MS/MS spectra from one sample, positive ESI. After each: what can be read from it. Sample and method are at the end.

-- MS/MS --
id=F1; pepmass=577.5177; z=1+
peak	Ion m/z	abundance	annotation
1	93.070	7	C7H9+
2	95.086	58	C7H11+
3	97.101	23	C7H13+
4	107.085	7	C8H11+
5	109.101	38	C8H13+
6	111.117	14	C8H15+
7	121.101	25	C9H13+
8	123.117	23	C9H15+
9	135.117	25	C10H15+
10	137.133	11	C10H17+
11	139.112	4	C9H15O+
12	149.132	11	C11H17+
13	151.148	5	C11H19+
14	153.127	3	C10H17O+
15	163.148	4	C12H19+
16	165.164	4	C12H21+
17	219.210	6	C16H27+
18	237.221	5	C16H29O+
19	239.237	11	C16H31O+
20	247.242	7	C18H31+
21	265.253	17	C18H33O+
22	577.518	100	C37H69O4+ precursor
-> Ion formula C37H69O4+; adduct and structure open. Class: Glycerolipids. Estimated probability 1.00. Retention 49.6 min.

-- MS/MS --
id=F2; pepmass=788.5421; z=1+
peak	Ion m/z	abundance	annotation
1	95.086	11	C7H11+
2	109.101	7	C8H13+
3	123.117	6	C9H15+
4	184.073	12
5	263.237	7	C18H31O+
6	267.268	4	C18H35O+
7	337.273	5	C21H37O3+
8	341.306	5	C21H41O3+
9	350.270	5	C21H36NO3+
10	603.534	100	C39H71O4+
11	647.503	6	C36H72O7P+
-> PS 36:2, C42H78NO10P, [M+H]+; phosphatidylserine by its class-specific fragments. Only the total of carbons and double bonds is known. Retention 50.3 min.

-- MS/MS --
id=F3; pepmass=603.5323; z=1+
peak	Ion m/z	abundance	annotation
1	93.070	10	C7H9+
2	95.086	58	C7H11+
3	97.101	19	C7H13+
4	107.086	9	C8H11+
5	109.101	39	C8H13+
6	111.117	9	C8H15+
7	119.086	5	C9H11+
8	121.101	12	C9H13+
9	123.117	26	C9H15+
10	133.101	9	C10H13+
11	135.117	9	C10H15+
12	137.132	11	C10H17+
13	147.117	7	C11H15+
14	149.132	6	C11H17+
15	151.148	5	C11H19+
16	161.133	6	C12H17+
17	163.148	6	C12H19+
18	175.148	6	C13H19+
19	245.226	5	C18H29+
20	263.237	16	C18H31O+
21	267.268	9	C18H35O+
22	603.534	100	C39H71O4+ precursor
-> Likely formula C39H72O5 ([M+H-H2O]+, ion C39H71O4+). Class: Glycerolipids. Estimated probability 0.92. Retention 50.5 min.

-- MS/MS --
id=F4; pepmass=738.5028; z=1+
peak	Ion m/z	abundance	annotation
1	184.073	100	C5H15NO4P+
2	281.248	5	C18H33O2+
3	313.274	15	C19H37O3+
4	450.298	5	C22H45NO6P+
5	597.487	16	C39H65O4+
-> Ion formula C41H73NO8P+; adduct and structure open. Estimated probability 0.99. Retention 50.5 min.

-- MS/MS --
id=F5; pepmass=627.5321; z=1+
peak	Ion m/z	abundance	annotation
1	91.055	36	C7H7+
2	93.070	20	C7H9+
3	95.086	56	C7H11+
4	97.101	18	C7H13+
5	105.070	25	C8H9+
6	107.086	13	C8H11+
7	109.101	32	C8H13+
8	117.070	12	C9H9+
9	119.086	37	C9H11+
10	121.101	13	C9H13+
11	123.117	16	C9H15+
12	131.086	13	C10H11+
13	133.101	27	C10H13+
14	145.101	9	C11H13+
15	147.117	12	C11H15+
16	157.102	8	C12H13+
17	161.133	10	C12H17+
18	203.179	24	C15H23+
19	267.269	7	C18H35O+
20	341.306	100	C21H41O3+
21	395.316	11	C24H43O4+
22	627.536	34	C41H71O4+ precursor
-> Likely formula C41H72O5 ([M+H-H2O]+, ion C41H71O4+). Class: Glycerolipids. Estimated probability 0.95. Retention 50.7 min.

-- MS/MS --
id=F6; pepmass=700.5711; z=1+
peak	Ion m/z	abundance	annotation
1	101.908	5
2	111.855	5
3	179.112	5
4	184.073	19
5	229.749	6
6	252.268	12	C17H34N+
7	264.268	100	C18H34N+
8	282.281	11	C18H36NO+
9	333.911	5
10	377.769	6
11	579.434	5
-> hexosylceramide; HexCer 18:1;O2/16:0; C40H77NO8; [M+H]+. Double-bond positions are not determined. Retention 51.8 min.

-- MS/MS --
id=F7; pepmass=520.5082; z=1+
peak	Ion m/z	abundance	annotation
1	252.269	13	C17H34N+
2	264.269	100	C18H34N+
3	282.279	20	C18H36NO+
-> ceramide; Cer 18:1;O2/16:0; C34H67NO3; [M+H-H2O]+. Double-bond positions are not determined. Retention 52.0 min.

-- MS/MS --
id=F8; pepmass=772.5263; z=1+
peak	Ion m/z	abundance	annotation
1	91.054	59	C7H7+
2	93.070	64	C7H9+
3	95.086	40	C7H11+
4	105.070	50	C8H9+
5	107.086	34	C8H11+
6	109.101	13	C8H13+
7	117.070	31	C9H9+
8	119.086	49	C9H11+
9	121.101	24	C9H13+
10	129.070	14	C10H9+
11	131.086	43	C10H11+
12	133.101	30	C10H13+
13	143.085	13	C11H11+
14	145.101	29	C11H13+
15	147.117	18	C11H15+
16	157.101	11	C12H13+
17	159.117	15	C12H15+
18	184.073	93	C5H15NO4P+
19	198.089	24	C6H17NO4P+
20	290.284	50	C20H36N+
21	385.274	100
22	388.261	34
-> Ion formula C45H75NO7P+; adduct and structure open. Class: Glycerophospholipids. Estimated probability 0.99. Retention 52.0 min.

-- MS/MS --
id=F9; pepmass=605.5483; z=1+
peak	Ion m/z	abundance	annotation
1	93.070	8	C7H9+
2	95.086	63	C7H11+
3	97.101	34	C7H13+
4	107.086	8	C8H11+
5	109.101	45	C8H13+
6	111.117	20	C8H15+
7	121.101	25	C9H13+
8	123.117	22	C9H15+
9	125.133	4	C9H17+
10	135.117	23	C10H15+
11	137.132	10	C10H17+
12	149.133	11	C11H17+
13	151.148	6	C11H19+
14	153.128	4	C10H17O+
15	163.148	4	C12H19+
16	165.164	6	C12H21+
17	247.242	8	C18H31+
18	249.258	3	C18H33+
19	265.253	25	C18H33O+
20	267.268	9	C18H35O+
21	605.550	100	C39H73O4+ precursor
-> Likely formula C39H74O5 ([M+H-H2O]+, ion C39H73O4+). Estimated probability 0.95. Retention 52.6 min.

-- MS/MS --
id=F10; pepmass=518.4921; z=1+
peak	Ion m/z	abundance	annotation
1	250.253	12	C17H32N+
2	262.253	100	C18H32N+
3	280.264	20	C18H34NO+
-> Ion formula C34H64NO2+; adduct and structure open. Class: Sphingolipids. Estimated probability 1.00. Retention 52.6 min.

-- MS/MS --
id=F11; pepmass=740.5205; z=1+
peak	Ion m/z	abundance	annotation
1	91.054	11	C7H7+
2	93.070	7	C7H9+
3	95.086	20	C7H11+
4	97.101	5	C7H13+
5	105.070	9	C8H9+
6	107.086	5	C8H11+
7	109.101	11	C8H13+
8	119.086	13	C9H11+
9	121.101	7	C9H13+
10	123.117	6	C9H15+
11	131.086	6	C10H11+
12	133.101	10	C10H13+
13	147.117	5	C11H15+
14	184.073	36	C5H15NO4P+
15	203.179	19	C15H23+
16	239.237	12	C16H31O+
17	269.226	5	C20H29+
18	282.279	4	C18H36NO+
19	313.274	100	C19H37O3+
20	330.279	10	C22H36NO+
21	367.285	7	C22H39O4+
22	599.503	94	C39H67O4+
-> Ion formula C41H75NO8P+; adduct and structure open. Class: Glycerophospholipids. Estimated probability 1.00. Retention 53.0 min.

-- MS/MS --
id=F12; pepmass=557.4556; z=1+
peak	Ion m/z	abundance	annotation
1	91.054	10	C7H7+
2	93.070	22	C7H9+
3	95.049	13	C6H7O+
4	95.086	69	C7H11+
5	107.086	33	C8H11+
6	109.065	36	C7H9O+
7	109.101	100	C8H13+
8	119.086	35	C9H11+
9	121.101	9	C9H13+
10	123.081	15	C8H11O+
11	123.117	16	C9H15+
12	135.080	40	C9H11O+
13	135.117	20	C10H15+
14	137.096	98	C9H13O+
15	145.101	17	C11H13+
16	163.112	13	C11H15O+
17	171.117	11	C13H15+
18	191.143	87	C13H19O+
19	213.127	16	C15H17O+
20	227.143	12	C16H19O+
21	239.237	11	C16H31O+
22	283.206	30	C20H27O+
-> Ion formula C36H61O4+; adduct and structure open. Estimated probability 0.98. Retention 53.1 min.

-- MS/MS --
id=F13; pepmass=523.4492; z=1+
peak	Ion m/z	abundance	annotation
1	123.117	5	C9H15+
2	171.117	5	C13H15+
3	183.117	5	C14H15+
4	185.132	8	C14H17+
5	197.132	11	C15H17+
6	211.148	14	C16H19+
7	225.164	4	C17H21+
8	267.211	100	C20H27+
-> Ion formula C36H59O2+; adduct and structure open. Estimated probability 0.96. Retention 53.2 min.
Candidates, with the chance of each: CCCCCCCCCCCCCCCC(=O)OCC=C(C)C=CC=C(C)C#CC1=C(C)CCCC1(C)C as [M+H]+ (in silico) 0.07; CCCCCCCCCCCCCCCC(=O)OCC=C(C)C(O)C#CC(C)=CCC1=C(C)CCCC1(C)C as [M+H-H2O]+ 0.03; other 0.90

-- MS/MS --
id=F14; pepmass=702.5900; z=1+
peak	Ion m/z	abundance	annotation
1	95.086	7	C7H11+
2	109.101	4
3	184.073	37
4	256.263	44	C16H34NO+
5	266.284	44	C18H36N+
6	284.295	68	C18H38NO+
7	302.304	8	C18H40NO2+
8	504.514	11	C34H66NO+
9	522.525	100	C34H68NO2+
-> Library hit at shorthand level: HexCer 34:0;O2 | C40H79NO8 | [M+H]+. Belongs to hexosylceramide. Retention 53.5 min.

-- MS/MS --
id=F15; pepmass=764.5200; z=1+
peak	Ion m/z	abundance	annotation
1	91.054	17	C7H7+
2	93.070	15	C7H9+
3	95.086	26	C7H11+
4	97.101	7	C7H13+
5	105.070	14	C8H9+
6	107.086	8	C8H11+
7	109.101	17	C8H13+
8	117.070	12	C9H9+
9	119.086	15	C9H11+
10	121.101	7	C9H13+
11	123.117	9	C9H15+
12	129.070	6	C10H9+
13	131.086	18	C10H11+
14	133.101	9	C10H13+
15	145.101	11	C11H13+
16	159.117	7	C12H15+
17	184.073	33	C5H15NO4P+
18	239.237	9	C16H31O+
19	313.274	18	C19H37O3+
20	354.279	9
21	385.274	6
22	623.503	100	C41H67O4+
-> Ion formula C43H75NO8P+; adduct and structure open. Estimated probability 1.00. Retention 53.5 min.

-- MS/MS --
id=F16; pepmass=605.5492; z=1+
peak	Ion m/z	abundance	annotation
1	93.070	8	C7H9+
2	95.086	60	C7H11+
3	97.101	32	C7H13+
4	107.086	8	C8H11+
5	109.101	43	C8H13+
6	111.117	19	C8H15+
7	121.101	25	C9H13+
8	123.117	22	C9H15+
9	125.133	3	C9H17+
10	135.117	25	C10H15+
11	137.132	10	C10H17+
12	149.133	13	C11H17+
13	151.148	7	C11H19+
14	153.127	5	C10H17O+
15	163.148	5	C12H19+
16	165.164	5	C12H21+
17	247.242	12	C18H31+
18	249.257	3	C18H33+
19	265.253	23	C18H33O+
20	267.268	9	C18H35O+
21	605.550	100	C39H73O4+ precursor
-> Likely formula C39H74O5 ([M+H-H2O]+, ion C39H73O4+). Class: Glycerolipids. Estimated probability 0.95. Retention 53.6 min.

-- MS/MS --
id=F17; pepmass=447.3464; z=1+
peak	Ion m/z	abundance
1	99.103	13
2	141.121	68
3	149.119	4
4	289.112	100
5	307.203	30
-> No annotation. Retention 53.8 min.

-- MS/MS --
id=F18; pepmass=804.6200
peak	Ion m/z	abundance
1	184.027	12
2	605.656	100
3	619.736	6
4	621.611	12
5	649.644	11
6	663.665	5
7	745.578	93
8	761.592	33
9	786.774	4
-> Unknown. Retention 53.8 min.

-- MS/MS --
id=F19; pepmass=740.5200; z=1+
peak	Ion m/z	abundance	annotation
1	184.073	5	C5H15NO4P+
2	203.179	7	C15H23+
3	239.237	4	C16H31O+
4	283.263	100	C18H35O2+
5	291.232	5	C19H31O2+
6	313.274	43	C19H37O3+
7	599.503	96	C39H67O4+
-> Ion formula C41H75NO8P+; adduct and structure open. Class: Glycerophospholipids. Estimated probability 1.00. Retention 54.0 min.

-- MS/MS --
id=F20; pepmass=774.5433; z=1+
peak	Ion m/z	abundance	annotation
1	91.054	13	C7H7+
2	93.070	14	C7H9+
3	95.086	10	C7H11+
4	105.070	11	C8H9+
5	107.086	9	C8H11+
6	109.101	5	C8H13+
7	117.070	7	C9H9+
8	119.086	13	C9H11+
9	121.101	7	C9H13+
10	131.086	11	C10H11+
11	133.101	10	C10H13+
12	145.101	8	C11H13+
13	147.117	6	C11H15+
14	159.117	5	C12H15+
15	184.073	42	C5H15NO4P+
16	185.077	9
17	292.300	20	C20H38N+
18	385.274	100
19	387.290	12	C25H39O3+
20	390.277	28
-> Ion formula C45H77NO7P+; adduct and structure open. Class: Glycerophospholipids. Estimated probability 1.00. Retention 54.6 min.

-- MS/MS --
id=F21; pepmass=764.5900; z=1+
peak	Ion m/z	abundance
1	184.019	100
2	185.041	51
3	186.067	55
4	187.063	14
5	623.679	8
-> Not annotated. Retention 55.1 min.

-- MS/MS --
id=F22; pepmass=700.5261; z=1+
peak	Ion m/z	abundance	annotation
1	95.086	4	C7H11+
2	266.284	7	C18H36N+
3	313.274	18	C19H37O3+
4	337.274	100	C21H37O3+
5	364.261	16
-> C39H74NO7P, seen as [M+H]+: PE O-34:3. Sum composition; the individual chains are not resolved. Class: ether phosphatidylethanolamine. Retention 55.3 min.

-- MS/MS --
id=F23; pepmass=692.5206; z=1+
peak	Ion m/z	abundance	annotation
1	95.086	84	C7H11+
2	97.101	22	C7H13+
3	109.101	58	C8H13+
4	111.117	8	C8H15+
5	123.117	29	C9H15+
6	125.000	6	C2H6O4P+
7	125.133	5	C9H17+
8	137.132	13	C10H17+
9	165.164	5	C12H21+
10	184.073	100	C5H15NO4P+
11	221.226	7	C16H29+
12	239.237	29	C16H31O+
13	282.279	39	C18H36NO+
14	313.274	31	C19H37O3+
15	551.503	93	C35H67O4+
-> Ion formula C37H75NO8P+; adduct and structure open. Class: Glycerophospholipids. Estimated probability 1.00. Retention 55.3 min.

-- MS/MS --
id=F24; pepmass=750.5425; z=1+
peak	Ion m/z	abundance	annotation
1	91.054	7	C7H7+
2	93.070	8	C7H9+
3	95.086	9	C7H11+
4	105.070	7	C8H9+
5	107.086	7	C8H11+
6	109.101	4	C8H13+
7	119.086	11	C9H11+
8	121.101	7	C9H13+
9	129.055	4	C6H9O3+
10	131.086	7	C10H11+
11	133.101	7	C10H13+
12	135.117	4	C10H15+
13	145.101	4	C11H13+
14	147.117	4	C11H15+
15	203.179	6	C15H23+
16	266.284	11	C18H36N+
17	292.300	6	C20H38N+
18	361.274	31	C23H37O3+
19	364.261	20
20	387.290	100	C25H39O3+
21	390.277	12
-> Ion formula C43H77NO7P+; adduct and structure open. Class: Glycerophospholipids. Estimated probability 1.00. Retention 55.4 min.

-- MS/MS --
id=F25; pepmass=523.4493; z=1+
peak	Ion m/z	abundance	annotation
1	123.117	5	C9H15+
2	157.101	4	C12H13+
3	169.101	4	C13H13+
4	171.117	6	C13H15+
5	183.117	5	C14H15+
6	185.132	9	C14H17+
7	197.132	12	C15H17+
8	211.148	16	C16H19+
9	267.211	100	C20H27+
10	268.264	5
11	282.280	4
-> Ion formula C36H59O2+; adduct and structure open. Estimated probability 0.96. Retention 55.4 min.
Candidates, with the chance of each: CCCCCCCCCCCCCCCC(=O)OCC=C(C)C=CC=C(C)C#CC1=C(C)CCCC1(C)C as [M+H]+ (in silico) 0.07; CCCCCCCCCCCCCCCC(=O)OCC=C(C)C(O)C#CC(C)=CCC1=C(C)CCCC1(C)C as [M+H-H2O]+ 0.03; other 0.90

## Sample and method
Organism: Mus musculus; MERS coronavirus
Instrument: LTQ Orbitrap Velos
Time: day 2
Dose: 5x10^4 pfu
Strain: C57BL/6J-hDPP4
Material: lung
Treatment: icMERS-CoV MA1 infection, 5x10^4 pfu
Method: lipidomics LC-MS/MS positive mode, LTQ Orbitrap Velos, HSS T3
Project: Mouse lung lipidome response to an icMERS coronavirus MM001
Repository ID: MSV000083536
